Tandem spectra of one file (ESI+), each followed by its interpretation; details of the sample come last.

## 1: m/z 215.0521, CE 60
215.052; 100 (C7H12NaO6+ (precursor)),
187.123; 28,
170.096; 10,
169.133; 8,
169.097; 14,
141.001; 11,
140.071; 10,
107.049; 8 (C7H7O+ (loss of H5NaO5)),
106.048; 9,
105.045; 21,
99.045; 8 (C5H7O2+ (loss of C2H5NaO4)),
97.029; 8 (C5H5O2+ (loss of C2H7NaO4)),
96.052; 19,
95.049; 29 (C6H7O+ (loss of CH5NaO5)),
93.034; 8 (C6H5O+ (loss of CH7NaO5)),
91.054; 19,
81.070; 16,
79.054; 16 (C6H7+ (loss of CH5NaO6)),
77.039; 8 (C6H5+ (loss of CH7NaO6)),
72.081; 15,
71.049; 10 (C4H7O+ (loss of C3H5NaO5)),
69.033; 10 (C4H5O+ (loss of C3H7NaO5)),
67.054; 15 (C5H7+ (loss of C2H5NaO6)),
61.029; 6 (C2H5O2+ (loss of C5H7NaO4)),
55.054; 10 (C4H7+ (loss of C3H5NaO6))
Annotation: Ion C7H12NaO6+, likely [M+Na]+ of C7H12O6; structure open. This ion alone may not settle the call. Eluted at 36 s.

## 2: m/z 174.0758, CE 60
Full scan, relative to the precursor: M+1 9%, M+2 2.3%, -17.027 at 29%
174.076; 28 (C7H12NO4+ (precursor)),
156.065; 11 (C7H10NO3+ (loss of H2O)),
128.107; 17,
128.071; 100 (C6H10NO2+ (loss of CH2O2)),
114.055; 8 (C5H8NO2+ (loss of C2H4O2)),
110.096; 4,
110.060; 4,
100.076; 3,
86.060; 4 (C4H8NO+ (loss of C3H4O3)),
84.044; 9 (C4H6NO+ (loss of C3H6O3)),
82.065; 96 (C5H8N+ (loss of C2H4O4)),
70.065; 3,
56.050; 3,
55.054; 18 (C4H7+ (loss of C3H5NO4))
Annotation: Ion C7H12NO4+, likely [M+H]+ of C7H11NO4; structure open. Eluted at 36 s.

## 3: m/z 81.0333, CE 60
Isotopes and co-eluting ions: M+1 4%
81.034; 100 (C5H5O+ (precursor)),
79.054; 7,
53.039; 36 (C4H5+ (loss of CO)),
51.023; 2 (C4H3+ (loss of CH2O))
Annotation: Composition C5H5O+; not identified further. Eluted at 37 s.

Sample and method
MS platform: Thermo Q Exactive Orbitrap
Sample metadata: method: positive mode, data-dependent top5 MS2; run type: pooled QC; material: Plant; chromatography: Reversed phase; ACQUITY UPLC BEH C18 (100 x 2.1mm,1.7um)
Dataset: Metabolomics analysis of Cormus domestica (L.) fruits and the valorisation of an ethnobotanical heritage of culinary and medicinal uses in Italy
